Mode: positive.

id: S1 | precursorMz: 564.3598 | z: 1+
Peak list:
87.047 ... 3;
89.060 ... 19 (C4H9O2+);
90.063 ... 3;
117.091 ... 2 (C6H13O2+);
133.050 ... 3;
133.086 ... 100 (C6H13O3+);
134.089 ... 6;
175.099 ... 3;
177.112 ... 48 (C8H17O4+);
178.118 ... 3;
219.123 ... 4;
221.139 ... 16 (C10H21O5+);
222.145 ... 5;
223.125 ... 3;
239.151 ... 6;
265.161 ... 8 (C19H21O+);
283.172 ... 4;
309.195 ... 3;
327.199 ... 3;
353.214 ... 2;
371.213 ... 2;
397.251 ... 2;
415.260 ... 2;
547.331 ... 22 (C24H51O13+);
548.333 ... 6;
564.366 ... 4 (C24H54NO13+ precursor)
Result: Formula C24H50O13, ion [M+NH4]+. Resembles dodecaethylene glycol (OCCOCCOCCOCCOCCOCCOCCOCCOCCOCCOCCOCCO) but not peak for peak; possibly an isomer. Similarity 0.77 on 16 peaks. tR 3.3 min.

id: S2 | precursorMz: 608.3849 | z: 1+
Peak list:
89.060 ... 28 (C4H9O2+);
131.069 ... 3;
133.086 ... 100 (C6H13O3+);
134.089 ... 13;
135.098 ... 3;
175.095 ... 5;
177.113 ... 45 (C8H17O4+);
178.115 ... 3;
221.137 ... 10 (C10H21O5+);
265.167 ... 2;
309.190 ... 6;
415.257 ... 2;
591.359 ... 11;
592.366 ... 3;
608.391 ... 7 (C26H58NO14+ precursor)
Result: [M+NH4]+ of C26H54O14. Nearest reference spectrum HO-PEG13-OH, OCCOCCOCCOCCOCCOCCOCCOCCOCCOCCOCCOCCOCCO; the fit is partial, so an isomer is as likely. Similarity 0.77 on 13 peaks. tR 3.4 min.

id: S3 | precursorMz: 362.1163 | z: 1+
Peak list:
93.070 ... 12 (C7H9+);
108.080 ... 2 (C7H10N+);
120.081 ... 71 (C8H10N+);
121.086 ... 9;
122.097 ... 3 (C8H12N+);
134.048 ... 10 (C7H6N2O+•);
136.076 ... 48 (C8H10NO+);
137.079 ... 4;
149.071 ... 69 (C8H9N2O+);
150.092 ... 64 (C9H12NO+);
151.099 ... 34 (C9H13NO+•);
152.003 ... 3;
152.100 ... 3;
163.053 ... 4;
166.087 ... 42 (C9H12NO2+);
167.026 ... 9;
167.090 ... 4;
168.102 ... 100 (C9H14NO2+);
169.106 ... 9;
195.022 ... 54;
196.026 ... 5;
214.054 ... 9 (C9H12NO3S+);
240.113 ... 3;
257.131 ... 3;
266.131 ... 5;
268.109 ... 18;
269.113 ... 4;
271.145 ... 3;
283.132 ... 22 (C16H17N3O2+•);
284.135 ... 5;
298.155 ... 38 (C17H20N3O2+);
299.158 ... 5;
362.118 ... 10 (C17H20N3O4S+ precursor)
Result: Level 3: C17H19N3O4S | [M+H]+ | Omeprazole sulfone or isomer | COc1ccc2[nH]c(S(=O)(=O)Cc3ncc(C)c(OC)c3C)nc2c1. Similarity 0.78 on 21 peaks. tR 3.9 min.

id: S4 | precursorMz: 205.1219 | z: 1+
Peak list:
91.055 ... 24 (C7H7+);
92.058 ... 3;
103.055 ... 9 (C8H7+);
104.061 ... 6;
105.069 ... 6 (C8H9+);
107.050 ... 83 (C7H7O+);
108.053 ... 6;
115.054 ... 29 (C9H7+);
116.062 ... 7;
117.070 ... 100 (C9H9+);
118.077 ... 23 (C9H10+•);
119.086 ... 12 (C9H11+);
128.061 ... 6;
129.070 ... 12 (C10H9+);
131.086 ... 15 (C10H11+);
132.090 ... 3;
135.082 ... 2;
144.093 ... 4;
145.066 ... 3;
145.100 ... 2;
159.118 ... 20 (C12H15+);
163.076 ... 10 (C10H11O2+);
164.078 ... 2;
177.090 ... 2
Result: Composition C13H17O2+; not identified further. Class: Phenylpropanoic acids. tR 3.9 min.

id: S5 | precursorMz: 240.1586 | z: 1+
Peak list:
84.960 ... 2;
91.054 ... 8 (C7H7+);
104.060 ... 3;
105.072 ... 11;
107.005 ... 2;
107.050 ... 75 (C7H7O+);
108.054 ... 5;
115.052 ... 6;
117.069 ... 62 (C9H9+);
118.077 ... 8;
119.061 ... 3;
119.085 ... 18 (C9H11+);
121.066 ... 3;
131.087 ... 15 (C10H11+);
133.020 ... 4;
133.105 ... 2;
135.082 ... 6;
144.090 ... 3;
145.066 ... 4;
146.067 ... 3;
147.081 ... 4;
159.118 ... 100 (C12H15+);
160.121 ... 11;
163.025 ... 3;
163.076 ... 92 (C10H11O2+);
164.081 ... 11;
173.017 ... 2;
177.094 ... 15;
180.068 ... 3;
203.044 ... 2;
205.125 ... 14;
206.122 ... 5;
213.045 ... 2;
233.085 ... 3
Result: Level 3: C13H18O3 | [M+NH4]+ | 2-Hydroxyibuprofen or isomer | CC(C(=O)O)c1ccc(CC(C)(C)O)cc1. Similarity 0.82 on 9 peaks. tR 3.9 min.

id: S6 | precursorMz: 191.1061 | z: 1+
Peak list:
91.030 ... 5;
91.055 ... 26 (C7H7+);
102.048 ... 5;
103.057 ... 6;
107.050 ... 24 (C7H7O+);
115.055 ... 14 (C9H7+);
117.071 ... 100 (C9H9+);
118.076 ... 20;
128.056 ... 5;
129.073 ... 9;
145.100 ... 17;
146.109 ... 7;
147.952 ... 6
Result: Composition C12H15O2+; not identified further. tR 4.0 min.

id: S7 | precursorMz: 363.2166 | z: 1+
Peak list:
97.066 ... 15 (C6H9O+);
109.067 ... 18;
119.084 ... 18;
121.065 ... 100 (C8H9O+);
123.080 ... 24 (C8H11O+);
131.086 ... 30 (C10H11+);
135.081 ... 18 (C9H11O+);
143.087 ... 32;
145.101 ... 38 (C11H13+);
147.080 ... 27 (C10H11O+);
147.117 ... 40 (C11H15+);
155.085 ... 20;
157.104 ... 36;
159.116 ... 36 (C12H15+);
161.095 ... 18;
163.112 ... 24 (C11H15O+);
171.116 ... 31;
173.096 ... 20 (C12H13O+);
173.128 ... 17;
181.102 ... 19;
183.116 ... 15 (C14H15+);
185.132 ... 21 (C14H17+);
187.111 ... 18 (C13H15O+);
201.128 ... 20 (C14H17O+);
209.131 ... 22;
225.127 ... 18;
241.160 ... 24 (C17H21O+);
243.175 ... 17 (C17H23O+);
251.149 ... 18;
267.175 ... 38 (C19H23O+);
268.183 ... 21;
269.188 ... 33;
297.189 ... 18;
309.187 ... 20 (C21H25O2+);
327.194 ... 16 (C21H27O3+);
363.216 ... 19 (C21H31O5+ precursor)
Result: C21H30O5, [M+H]+: Hydrocortisone or an isomer (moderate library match). CC12CCC(=O)C=C1CCC1C2C(O)CC2(C)C1CCC2(O)C(=O)CO. Compound class: Lipids and lipid-like molecules > Steroids and steroid derivatives. tR 4.1 min.

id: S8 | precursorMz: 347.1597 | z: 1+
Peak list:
182.096 ... 3;
184.108 ... 3;
185.111 ... 3;
187.085 ... 3;
196.075 ... 2;
198.078 ... 7 (C9H12NO4+);
199.089 ... 3;
209.107 ... 3;
210.095 ... 6;
212.096 ... 9;
213.102 ... 19 (C13H13N2O+);
225.068 ... 6;
226.074 ... 43 (C13H10N2O2+•);
227.082 ... 7 (C13H11N2O2+);
227.117 ... 15 (C14H15N2O+);
228.123 ... 3;
229.095 ... 13 (C10H15NO5+•);
238.083 ... 3;
240.089 ... 17 (C11H14NO5+);
241.097 ... 100 (C14H13N2O2+);
242.100 ... 15;
255.112 ... 36 (C15H15N2O2+);
256.117 ... 5;
268.080 ... 3;
283.107 ... 30 (C16H15N2O3+);
284.108 ... 5
Result: C18H23N2O5+; most likely C18H22N2O5 as [M+H]+. No structure assigned. tR 4.3 min.

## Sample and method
Organism: Homo sapiens
Instrument: maXis
Material: plasma
Project: S aureus infection biomarkers
